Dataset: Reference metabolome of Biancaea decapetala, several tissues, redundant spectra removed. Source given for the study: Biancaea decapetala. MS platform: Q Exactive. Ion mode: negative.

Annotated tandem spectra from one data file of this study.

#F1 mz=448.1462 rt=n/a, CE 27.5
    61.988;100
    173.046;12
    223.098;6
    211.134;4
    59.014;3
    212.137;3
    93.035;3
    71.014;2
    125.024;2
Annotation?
Level 4: C18H26NO12-.
Peak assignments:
173.046 C7H9O5-
223.098 C12H15O4-

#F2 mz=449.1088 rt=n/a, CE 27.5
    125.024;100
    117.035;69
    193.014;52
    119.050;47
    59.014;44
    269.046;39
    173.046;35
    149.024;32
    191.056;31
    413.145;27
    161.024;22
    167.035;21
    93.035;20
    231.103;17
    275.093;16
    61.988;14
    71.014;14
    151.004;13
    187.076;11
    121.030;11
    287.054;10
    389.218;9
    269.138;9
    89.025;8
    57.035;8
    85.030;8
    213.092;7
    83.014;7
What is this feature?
Ion formula C21H21O11-; adduct and structure open. (p = 1.00).
Peak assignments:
57.035 C3H5O-
59.014 C2H3O2-
71.014 C3H3O2-
83.014 C4H3O2-
85.030 C4H5O2-
89.025 C3H5O3-
93.035 C6H5O-
117.035 C8H5O-
119.050 C8H7O-
121.030 C7H5O2-
125.024 C6H5O3-
149.024 C8H5O3-
161.024 C9H5O3-
167.035 C8H7O4-
173.046 C7H9O5-
187.076 C12H11O2-
191.056 C7H11O6-
193.014 C9H5O5-
213.092 C14H13O2-
231.103 C14H15O3-
269.046 C15H9O5-
275.093 C15H15O5-

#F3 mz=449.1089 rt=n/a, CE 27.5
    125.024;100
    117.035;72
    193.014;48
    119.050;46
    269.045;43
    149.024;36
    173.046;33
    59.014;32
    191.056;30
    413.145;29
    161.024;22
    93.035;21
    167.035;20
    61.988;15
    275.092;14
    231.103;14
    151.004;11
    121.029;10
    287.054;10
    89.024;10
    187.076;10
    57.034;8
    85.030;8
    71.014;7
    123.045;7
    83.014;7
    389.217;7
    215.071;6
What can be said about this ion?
Ion formula C21H21O11-; adduct and structure open. (p = 1.00).
Peak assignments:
57.034 C3H5O-
59.014 C2H3O2-
71.014 C3H3O2-
83.014 C4H3O2-
85.030 C4H5O2-
89.024 C3H5O3-
93.035 C6H5O-
117.035 C8H5O-
119.050 C8H7O-
121.029 C7H5O2-
123.045 C7H7O2-
125.024 C6H5O3-
149.024 C8H5O3-
161.024 C9H5O3-
167.035 C8H7O4-
173.046 C7H9O5-
187.076 C12H11O2-
191.056 C7H11O6-
193.014 C9H5O5-
215.071 C13H11O3-
231.103 C14H15O3-
269.045 C15H9O5-
275.092 C15H15O5-

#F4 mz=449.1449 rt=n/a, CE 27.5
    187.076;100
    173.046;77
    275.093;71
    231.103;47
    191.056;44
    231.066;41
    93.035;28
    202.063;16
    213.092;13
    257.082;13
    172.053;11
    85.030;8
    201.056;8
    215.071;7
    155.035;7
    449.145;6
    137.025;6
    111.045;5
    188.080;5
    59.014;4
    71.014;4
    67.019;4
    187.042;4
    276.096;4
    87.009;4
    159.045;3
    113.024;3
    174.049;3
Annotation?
C22H25O10-; most likely C22H26O10 as [M-H]-. No structure assigned. (p = 0.97).
Peak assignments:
59.014 C2H3O2-
67.019 C4H3O-
71.014 C3H3O2-
85.030 C4H5O2-
93.035 C6H5O-
111.045 C6H7O2-
137.025 C7H5O3-
155.035 C7H7O4-
172.053 C11H8O2-•
173.046 C7H9O5-
187.076 C12H11O2-
191.056 C7H11O6-
201.056 C12H9O3-
202.063 C12H10O3-•
213.092 C14H13O2-
215.071 C13H11O3-
231.066 C13H11O4-
231.103 C14H15O3-
257.082 C15H13O4-
275.093 C15H15O5-
449.145 C22H25O10- (precursor)

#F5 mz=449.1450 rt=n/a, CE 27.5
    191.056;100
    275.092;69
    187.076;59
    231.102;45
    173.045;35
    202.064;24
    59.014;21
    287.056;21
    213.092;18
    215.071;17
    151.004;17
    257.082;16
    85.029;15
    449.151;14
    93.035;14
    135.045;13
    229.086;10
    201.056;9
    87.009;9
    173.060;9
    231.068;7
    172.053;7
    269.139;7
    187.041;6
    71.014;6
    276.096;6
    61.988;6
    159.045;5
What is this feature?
C22H25O10-; most likely C22H26O10 as [M-H]-. No structure assigned. (p = 0.98).
Peak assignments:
59.014 C2H3O2-
71.014 C3H3O2-
85.029 C4H5O2-
87.009 C3H3O3-
93.035 C6H5O-
135.045 C8H7O2-
159.045 C10H7O2-
173.045 C7H9O5-
173.060 C11H9O2-
187.041 C11H7O3-
187.076 C12H11O2-
191.056 C7H11O6-
201.056 C12H9O3-
202.064 C12H10O3-•
213.092 C14H13O2-
215.071 C13H11O3-
229.086 C14H13O3-
231.102 C14H15O3-
257.082 C15H13O4-
269.139 C14H21O5-
275.092 C15H15O5-
287.056 C15H11O6-
449.151 C22H25O10- (precursor)

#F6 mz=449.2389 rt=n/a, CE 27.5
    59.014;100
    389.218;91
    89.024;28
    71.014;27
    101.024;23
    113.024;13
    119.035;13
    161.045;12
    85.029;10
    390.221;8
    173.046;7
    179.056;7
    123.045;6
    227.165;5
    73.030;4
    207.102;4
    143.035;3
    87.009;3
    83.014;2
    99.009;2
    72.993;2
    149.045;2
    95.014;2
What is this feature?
Ion formula C21H37O10-; adduct and structure open. (p = 1.00).
Peak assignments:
59.014 C2H3O2-
71.014 C3H3O2-
85.029 C4H5O2-
89.024 C3H5O3-
101.024 C4H5O3-
113.024 C5H5O3-
119.035 C4H7O4-
123.045 C7H7O2-
161.045 C6H9O5-
173.046 C7H9O5-
179.056 C6H11O6-
227.165 C13H23O3-
389.218 C19H33O8-
Candidates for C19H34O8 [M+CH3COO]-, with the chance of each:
9% 7-Megastigmene-3,6,9-triol 9-glucoside, CC(C=CC1(O)C(C)CC(O)CC1(C)C)OC1OC(CO)C(O)C(O)C1O
4% Rehmaionoside B, CC(O)C=CC1(O)C(C)(C)CCCC1(C)OC1OC(CO)C(O)C(O)C1O
87% none of these

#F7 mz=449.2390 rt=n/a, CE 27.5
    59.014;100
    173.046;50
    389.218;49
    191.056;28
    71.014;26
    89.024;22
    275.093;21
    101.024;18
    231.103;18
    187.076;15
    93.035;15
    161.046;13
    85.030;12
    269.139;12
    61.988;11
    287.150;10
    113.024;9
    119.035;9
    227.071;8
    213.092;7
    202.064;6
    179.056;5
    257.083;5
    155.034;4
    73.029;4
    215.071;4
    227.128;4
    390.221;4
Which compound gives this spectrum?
Ion formula C21H37O10-; adduct and structure open. (p = 1.00).
Peak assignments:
59.014 C2H3O2-
71.014 C3H3O2-
73.029 C3H5O2-
85.030 C4H5O2-
89.024 C3H5O3-
93.035 C6H5O-
101.024 C4H5O3-
113.024 C5H5O3-
119.035 C4H7O4-
155.034 C7H7O4-
161.046 C6H9O5-
173.046 C7H9O5-
179.056 C6H11O6-
187.076 C12H11O2-
191.056 C7H11O6-
213.092 C14H13O2-
215.071 C13H11O3-
227.071 C14H11O3-
227.128 C12H19O4-
231.103 C14H15O3-
269.139 C14H21O5-
287.150 C14H23O6-
389.218 C19H33O8-

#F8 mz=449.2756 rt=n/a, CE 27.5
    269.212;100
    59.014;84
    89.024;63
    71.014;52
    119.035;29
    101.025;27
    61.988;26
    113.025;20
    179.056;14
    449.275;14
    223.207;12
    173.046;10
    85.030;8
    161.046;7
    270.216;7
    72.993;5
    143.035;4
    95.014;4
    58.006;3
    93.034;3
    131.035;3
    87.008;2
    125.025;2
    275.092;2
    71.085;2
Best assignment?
Ion formula C22H41O9-; adduct and structure open. (p = 0.95).
Peak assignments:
59.014 C2H3O2-
71.014 C3H3O2-
72.993 C2HO3-
85.030 C4H5O2-
89.024 C3H5O3-
101.025 C4H5O3-
113.025 C5H5O3-
119.035 C4H7O4-
143.035 C6H7O4-
161.046 C6H9O5-
173.046 C7H9O5-
179.056 C6H11O6-
223.207 C15H27O-
269.212 C16H29O3-
449.275 C22H41O9- (precursor)

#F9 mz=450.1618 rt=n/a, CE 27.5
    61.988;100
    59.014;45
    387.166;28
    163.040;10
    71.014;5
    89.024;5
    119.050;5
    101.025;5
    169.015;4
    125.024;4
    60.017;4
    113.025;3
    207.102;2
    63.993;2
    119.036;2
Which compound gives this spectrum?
Level 4: C18H28NO12-.
Peak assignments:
59.014 C2H3O2-
71.014 C3H3O2-
89.024 C3H5O3-
101.025 C4H5O3-
119.050 C8H7O-
163.040 C9H7O3-
169.015 C7H5O5-

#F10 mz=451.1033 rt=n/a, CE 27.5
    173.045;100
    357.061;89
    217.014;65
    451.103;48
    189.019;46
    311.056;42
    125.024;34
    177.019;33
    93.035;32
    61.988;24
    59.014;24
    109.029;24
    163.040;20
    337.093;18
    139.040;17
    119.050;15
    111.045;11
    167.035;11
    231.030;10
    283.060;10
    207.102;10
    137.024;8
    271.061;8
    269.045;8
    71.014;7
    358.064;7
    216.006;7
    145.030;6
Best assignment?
Ion formula C24H19O9-; adduct and structure open. Likely class: Flavonoids. (p = 0.99).
Peak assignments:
59.014 C2H3O2-
71.014 C3H3O2-
93.035 C6H5O-
109.029 C6H5O2-
111.045 C6H7O2-
119.050 C8H7O-
125.024 C6H5O3-
137.024 C7H5O3-
139.040 C7H7O3-
145.030 C9H5O2-
163.040 C9H7O3-
167.035 C8H7O4-
173.045 C7H9O5-
177.019 C9H5O4-
231.030 C12H7O5-
271.061 C15H11O5-
311.056 C17H11O6-
357.061 C18H13O8-
451.103 C24H19O9- (precursor)

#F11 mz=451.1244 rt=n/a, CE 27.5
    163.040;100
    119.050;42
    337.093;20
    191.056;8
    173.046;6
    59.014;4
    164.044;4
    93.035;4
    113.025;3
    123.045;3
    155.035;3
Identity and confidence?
C21H23O11-; most likely C21H24O11 as [M-H]-. No structure assigned. (p = 0.98).
Peak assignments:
119.050 C8H7O-
163.040 C9H7O3-
173.046 C7H9O5-
191.056 C7H11O6-
337.093 C16H17O8-

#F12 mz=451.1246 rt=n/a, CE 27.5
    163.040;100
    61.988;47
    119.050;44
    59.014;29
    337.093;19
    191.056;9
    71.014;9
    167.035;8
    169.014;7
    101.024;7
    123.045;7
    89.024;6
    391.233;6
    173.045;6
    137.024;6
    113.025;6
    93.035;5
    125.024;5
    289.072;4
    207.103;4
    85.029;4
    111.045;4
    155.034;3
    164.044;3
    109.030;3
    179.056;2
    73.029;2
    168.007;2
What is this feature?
Ion formula C21H23O11-; adduct and structure open. (p = 1.00).
Peak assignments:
59.014 C2H3O2-
71.014 C3H3O2-
85.029 C4H5O2-
89.024 C3H5O3-
93.035 C6H5O-
101.024 C4H5O3-
113.025 C5H5O3-
119.050 C8H7O-
123.045 C7H7O2-
125.024 C6H5O3-
137.024 C7H5O3-
163.040 C9H7O3-
167.035 C8H7O4-
169.014 C7H5O5-
173.045 C7H9O5-
191.056 C7H11O6-
207.103 C12H15O3-
289.072 C15H13O6-
337.093 C16H17O8-

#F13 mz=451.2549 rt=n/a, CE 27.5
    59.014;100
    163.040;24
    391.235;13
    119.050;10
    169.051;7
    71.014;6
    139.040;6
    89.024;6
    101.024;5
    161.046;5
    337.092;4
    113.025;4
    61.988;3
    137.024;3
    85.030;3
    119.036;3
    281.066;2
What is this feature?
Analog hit: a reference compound | CC(O)CCC1C(COC2OC(CO)C(O)C(O)C2O)CC(O)CC1(C)C | [M+HCOO]- | delta +14.0157 | +CH2. 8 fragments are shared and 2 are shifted. Ion C21H39O10-, neutral C20H38O8. The formula is firmer than the structure.
Peak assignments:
59.014 C2H3O2-
71.014 C3H3O2-
85.030 C4H5O2-
89.024 C3H5O3-
101.024 C4H5O3-
113.025 C5H5O3-
161.046 C6H9O5-
391.235 C19H35O8-

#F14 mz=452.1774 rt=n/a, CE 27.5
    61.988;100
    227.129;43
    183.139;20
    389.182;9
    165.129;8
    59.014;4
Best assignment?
Level 4: C18H30NO12-.
Peak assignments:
165.129 C11H17O-
183.139 C11H19O2-
227.129 C12H19O4-

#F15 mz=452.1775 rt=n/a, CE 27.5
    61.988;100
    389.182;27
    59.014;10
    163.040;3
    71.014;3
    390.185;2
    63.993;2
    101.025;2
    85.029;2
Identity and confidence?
Precursor ion composition C18H30NO12-; no structure assigned.
Peak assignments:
59.014 C2H3O2-

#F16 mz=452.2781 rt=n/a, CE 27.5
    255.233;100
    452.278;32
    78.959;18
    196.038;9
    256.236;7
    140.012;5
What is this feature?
[M-H]- of LPE 16:0, C21H44NO7P (rule-based lipid annotation).
Peak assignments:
78.959 O3P-
140.012 C2H7NO4P-
196.038 C5H11NO5P-
255.233 C16H31O2-
452.278 C21H43NO7P- (precursor)

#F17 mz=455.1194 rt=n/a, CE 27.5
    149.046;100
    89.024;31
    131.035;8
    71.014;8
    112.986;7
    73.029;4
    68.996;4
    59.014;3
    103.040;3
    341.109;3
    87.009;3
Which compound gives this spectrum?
Ion formula probably C20H23O12-. (p = 0.51).
Peak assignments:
71.014 C3H3O2-
73.029 C3H5O2-
89.024 C3H5O3-
131.035 C5H7O4-
149.046 C5H9O5-

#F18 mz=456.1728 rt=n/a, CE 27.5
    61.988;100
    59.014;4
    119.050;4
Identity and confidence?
Precursor ion composition C17H30NO13-; no structure assigned.

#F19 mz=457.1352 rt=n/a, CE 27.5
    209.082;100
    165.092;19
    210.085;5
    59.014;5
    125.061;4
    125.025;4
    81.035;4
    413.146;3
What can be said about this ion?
C20H25O12-; most likely C20H26O12 as [M-H]-. No structure assigned. Likely class: Organooxygen compounds. (p = 0.99).
Peak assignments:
59.014 C2H3O2-
125.061 C7H9O2-
165.092 C10H13O2-
209.082 C11H13O4-

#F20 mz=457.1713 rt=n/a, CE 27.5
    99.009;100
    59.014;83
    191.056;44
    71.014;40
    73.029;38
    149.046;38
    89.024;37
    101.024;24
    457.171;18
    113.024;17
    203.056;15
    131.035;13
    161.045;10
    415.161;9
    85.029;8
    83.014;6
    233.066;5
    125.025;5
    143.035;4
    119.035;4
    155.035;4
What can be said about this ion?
Level 3: related to the [M-H]- ion of Phenylethanol + Hex-Pen, OCC1(O)COC(OCC2OC(OCCc3ccccc3)C(O)C(O)C2O)C1O, with +C2H2O (+42.0106 Da). 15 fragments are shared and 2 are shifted. That gives C21H30O11 ([M-H]-). Likely change: an acetyl group added. The link is tentative.
Peak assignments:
59.014 C2H3O2-
71.014 C3H3O2-
73.029 C3H5O2-
83.014 C4H3O2-
85.029 C4H5O2-
89.024 C3H5O3-
99.009 C4H3O3-
101.024 C4H5O3-
113.024 C5H5O3-
119.035 C4H7O4-
125.025 C6H5O3-
131.035 C5H7O4-
143.035 C6H7O4-
149.046 C5H9O5-
155.035 C7H7O4-
161.045 C6H9O5-
191.056 C7H11O6-
203.056 C8H11O6-
233.066 C9H13O7-
457.171 C21H29O11- (precursor)

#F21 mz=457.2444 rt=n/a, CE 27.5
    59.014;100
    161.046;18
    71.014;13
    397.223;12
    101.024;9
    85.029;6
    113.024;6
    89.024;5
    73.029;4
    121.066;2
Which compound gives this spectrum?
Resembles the [M+HCOO]- spectrum of a known compound (CC1=CC2C(CC1OC1OC(CO)C(O)C(O)C1O)C(C)CC(=O)C2C(C)C, m/z 443.2287); the precursor differs by +CH2. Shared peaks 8, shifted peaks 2. Formula C22H36O7, [M+HCOO]-. Likely change: one more CH2 (methylated form or homolog).
Peak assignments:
59.014 C2H3O2-
71.014 C3H3O2-
73.029 C3H5O2-
85.029 C4H5O2-
89.024 C3H5O3-
101.024 C4H5O3-
113.024 C5H5O3-
161.046 C6H9O5-
397.223 C21H33O7-

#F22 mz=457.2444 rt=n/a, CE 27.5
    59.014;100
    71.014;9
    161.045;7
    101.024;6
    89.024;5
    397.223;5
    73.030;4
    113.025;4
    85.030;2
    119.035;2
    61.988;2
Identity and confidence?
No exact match. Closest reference: a known compound, CC1=CC2C(CC1OC1OC(CO)C(O)C(O)C1O)C(C)CC(=O)C2C(C)C ([M+HCOO]- 443.2287), shifted by +14.0157 (+CH2). (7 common, 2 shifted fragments) Formula C22H36O7, [M+HCOO]-. Suggests one more CH2 (methylated form or homolog).
Peak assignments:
59.014 C2H3O2-
71.014 C3H3O2-
73.030 C3H5O2-
85.030 C4H5O2-
89.024 C3H5O3-
101.024 C4H5O3-
113.025 C5H5O3-
161.045 C6H9O5-
397.223 C21H33O7-
